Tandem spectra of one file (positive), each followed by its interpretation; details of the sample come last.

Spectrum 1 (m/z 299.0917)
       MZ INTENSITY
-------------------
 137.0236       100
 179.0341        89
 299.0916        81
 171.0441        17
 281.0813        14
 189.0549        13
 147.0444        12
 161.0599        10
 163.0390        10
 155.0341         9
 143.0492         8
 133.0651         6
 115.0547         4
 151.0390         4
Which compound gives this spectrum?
Ion formula C17H15O5+; adduct and structure open. Estimated probability 1.00. Elutes at 194 s.

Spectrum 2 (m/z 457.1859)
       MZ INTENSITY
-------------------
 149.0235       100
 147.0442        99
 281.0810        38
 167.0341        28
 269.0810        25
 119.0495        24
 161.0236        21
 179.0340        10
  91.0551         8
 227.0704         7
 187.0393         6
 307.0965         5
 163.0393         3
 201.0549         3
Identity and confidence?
Ion formula C25H29O8+; adduct and structure open. Estimated probability 0.97. Elutes at 204 s.

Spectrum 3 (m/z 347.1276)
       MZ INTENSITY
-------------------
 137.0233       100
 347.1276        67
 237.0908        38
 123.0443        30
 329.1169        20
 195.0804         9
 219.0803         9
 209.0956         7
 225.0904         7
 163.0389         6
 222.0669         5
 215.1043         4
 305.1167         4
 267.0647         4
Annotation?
Ion formula C22H19O4+; adduct and structure open. Possibly formed in the source. Estimated probability 0.99. Elutes at 186 s.

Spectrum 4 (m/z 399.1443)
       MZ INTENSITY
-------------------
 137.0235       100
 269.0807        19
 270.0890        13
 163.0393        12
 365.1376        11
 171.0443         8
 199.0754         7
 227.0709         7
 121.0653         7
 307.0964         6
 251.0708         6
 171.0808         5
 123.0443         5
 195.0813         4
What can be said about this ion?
Ion formula probably C22H23O7+. Estimated probability 0.63. Elutes at 195 s.

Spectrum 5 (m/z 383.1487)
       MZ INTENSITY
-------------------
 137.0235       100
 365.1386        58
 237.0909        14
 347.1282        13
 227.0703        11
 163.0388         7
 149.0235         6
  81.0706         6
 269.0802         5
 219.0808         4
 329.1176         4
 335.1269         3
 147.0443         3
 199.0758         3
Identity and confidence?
Likely formula C22H22O6 ([M+H]+, ion C22H23O6+). Estimated probability 0.91. Elutes at 198 s.

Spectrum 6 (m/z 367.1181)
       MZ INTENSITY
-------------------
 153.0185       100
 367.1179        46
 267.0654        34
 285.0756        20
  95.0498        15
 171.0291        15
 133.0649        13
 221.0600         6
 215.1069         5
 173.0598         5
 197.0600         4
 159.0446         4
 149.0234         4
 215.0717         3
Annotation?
Ion formula C21H19O6+; adduct and structure open. Estimated probability 0.93. Elutes at 183 s.

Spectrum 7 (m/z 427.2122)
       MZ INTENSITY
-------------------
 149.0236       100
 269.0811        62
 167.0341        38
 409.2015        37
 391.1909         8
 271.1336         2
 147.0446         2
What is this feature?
Ion formula C25H31O6+; adduct and structure open. Estimated probability 1.00. Elutes at 194 s.

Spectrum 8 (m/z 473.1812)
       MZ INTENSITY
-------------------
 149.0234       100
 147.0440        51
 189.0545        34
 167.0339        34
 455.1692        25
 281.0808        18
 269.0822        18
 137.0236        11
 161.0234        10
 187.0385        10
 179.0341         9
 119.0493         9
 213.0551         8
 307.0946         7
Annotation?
Likely formula C25H28O9 ([M+H]+, ion C25H29O9+). Estimated probability 0.91. Elutes at 178 s.

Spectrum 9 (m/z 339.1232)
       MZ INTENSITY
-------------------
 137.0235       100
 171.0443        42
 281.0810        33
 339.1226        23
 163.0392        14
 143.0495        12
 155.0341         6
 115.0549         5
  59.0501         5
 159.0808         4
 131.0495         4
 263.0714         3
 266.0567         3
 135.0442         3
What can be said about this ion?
Ion formula C20H19O5+; adduct and structure open. Estimated probability 0.97. Elutes at 184 s.

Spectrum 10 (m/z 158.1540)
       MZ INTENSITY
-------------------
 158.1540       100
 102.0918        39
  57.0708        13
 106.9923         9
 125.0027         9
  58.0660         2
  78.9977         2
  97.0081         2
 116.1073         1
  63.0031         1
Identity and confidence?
Likely formula C9H19NO ([M+H]+, ion C9H20NO+). Estimated probability 0.93. Elutes at 179 s.

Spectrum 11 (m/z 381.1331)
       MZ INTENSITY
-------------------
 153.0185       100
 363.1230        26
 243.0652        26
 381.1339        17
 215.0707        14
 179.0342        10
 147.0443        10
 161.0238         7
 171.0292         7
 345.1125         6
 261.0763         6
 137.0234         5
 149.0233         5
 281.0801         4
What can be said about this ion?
Ion formula C22H21O6+; adduct and structure open. Estimated probability 0.99. Elutes at 186 s.

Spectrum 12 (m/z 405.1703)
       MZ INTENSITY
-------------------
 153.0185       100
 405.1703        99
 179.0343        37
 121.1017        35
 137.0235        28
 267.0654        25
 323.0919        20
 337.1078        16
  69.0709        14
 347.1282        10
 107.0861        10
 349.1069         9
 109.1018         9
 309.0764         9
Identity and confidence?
Ion formula C25H25O5+; adduct and structure open. Estimated probability 0.97. Elutes at 185 s.

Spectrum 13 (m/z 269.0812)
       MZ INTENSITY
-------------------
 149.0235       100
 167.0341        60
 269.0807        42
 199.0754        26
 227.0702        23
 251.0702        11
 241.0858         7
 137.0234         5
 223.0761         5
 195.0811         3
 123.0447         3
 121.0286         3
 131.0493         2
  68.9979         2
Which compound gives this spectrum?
Ion formula C16H13O4+; adduct and structure open. Estimated probability 1.00. Co-elutes with scan 7, which gives this ion as a fragment: possibly formed in the source. Elutes at 197 s.

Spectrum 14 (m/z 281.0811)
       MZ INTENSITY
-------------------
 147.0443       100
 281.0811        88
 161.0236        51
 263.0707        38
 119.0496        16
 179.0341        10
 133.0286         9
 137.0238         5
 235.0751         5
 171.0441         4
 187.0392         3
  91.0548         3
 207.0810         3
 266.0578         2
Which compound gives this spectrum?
Ion formula C17H13O4+; adduct and structure open. Likely class: Linear 1,3-diarylpropanoids. Estimated probability 1.00. May be an in-source fragment of scan 9. Elutes at 182 s.

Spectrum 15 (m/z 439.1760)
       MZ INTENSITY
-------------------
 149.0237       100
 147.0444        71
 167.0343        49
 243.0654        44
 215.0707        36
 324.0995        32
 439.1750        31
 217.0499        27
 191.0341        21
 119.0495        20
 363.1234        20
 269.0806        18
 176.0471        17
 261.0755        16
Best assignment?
Likely formula C25H26O7 ([M+H]+, ion C25H27O7+). Estimated probability 0.80. Elutes at 215 s.

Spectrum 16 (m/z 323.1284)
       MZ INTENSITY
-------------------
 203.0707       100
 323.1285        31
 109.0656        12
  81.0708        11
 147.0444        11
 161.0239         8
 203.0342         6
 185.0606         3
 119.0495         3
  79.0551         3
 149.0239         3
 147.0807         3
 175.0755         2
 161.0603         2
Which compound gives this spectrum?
Isobavachromene, C20H18O4, [M+H]+, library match (level 2). SMILES CC1(C)C=Cc2c(ccc(C(=O)C=Cc3ccc(O)cc3)c2O)O1. Belongs to Linear 1,3-diarylpropanoids. Elutes at 203 s.

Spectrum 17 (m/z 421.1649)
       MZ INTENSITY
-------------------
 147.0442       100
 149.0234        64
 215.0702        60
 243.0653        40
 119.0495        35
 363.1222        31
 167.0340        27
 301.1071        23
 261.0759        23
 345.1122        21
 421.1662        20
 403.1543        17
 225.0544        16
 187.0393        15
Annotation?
Ion formula C25H25O6+; adduct and structure open. Estimated probability 0.96. Elutes at 215 s.

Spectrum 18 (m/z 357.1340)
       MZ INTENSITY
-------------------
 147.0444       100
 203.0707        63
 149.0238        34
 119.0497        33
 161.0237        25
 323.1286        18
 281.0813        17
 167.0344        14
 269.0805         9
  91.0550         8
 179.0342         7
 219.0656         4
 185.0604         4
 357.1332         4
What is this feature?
Likely formula C20H20O6 ([M+H]+, ion C20H21O6+). Estimated probability 0.97. Elutes at 197 s.
Possible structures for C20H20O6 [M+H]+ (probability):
  CC(C)(OO)C1Cc2c(ccc(C(=O)C=Cc3ccc(O)cc3)c2O)O1 (in silico), p=11%
  C=C(C)C(Cc1c(O)ccc(C(=O)C=Cc2ccc(O)cc2)c1O)OO (in silico), p=5%
  none of these, p=84%

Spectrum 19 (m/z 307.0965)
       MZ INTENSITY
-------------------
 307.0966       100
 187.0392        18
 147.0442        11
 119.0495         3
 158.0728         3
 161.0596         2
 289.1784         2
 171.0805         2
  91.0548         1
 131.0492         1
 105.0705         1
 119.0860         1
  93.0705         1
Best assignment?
Ion formula C19H15O4+; adduct and structure open. Estimated probability 1.00. Elutes at 187 s.

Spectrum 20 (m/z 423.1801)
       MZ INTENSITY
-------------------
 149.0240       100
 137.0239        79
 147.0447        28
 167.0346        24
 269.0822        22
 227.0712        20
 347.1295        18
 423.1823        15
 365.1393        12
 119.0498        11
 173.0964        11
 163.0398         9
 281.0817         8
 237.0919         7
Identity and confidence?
Ion formula C25H27O6+; adduct and structure open. Possibly formed in the source. Estimated probability 1.00. Elutes at 199 s.

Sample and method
Sample origin: Baliospermum solanifolium
Acquired on: Q Exactive
Preparation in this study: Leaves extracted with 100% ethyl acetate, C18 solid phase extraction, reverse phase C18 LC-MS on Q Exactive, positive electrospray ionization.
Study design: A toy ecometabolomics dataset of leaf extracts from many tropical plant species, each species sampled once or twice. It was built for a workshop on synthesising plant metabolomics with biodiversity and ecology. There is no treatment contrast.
This injection: material: leaves; extract: ethyl acetate (100%); method: Q Exactive, reverse phase C18, ESI positive
Title: sdiv ecometabolomics toydataset
Keywords: ecometabolomics
Repository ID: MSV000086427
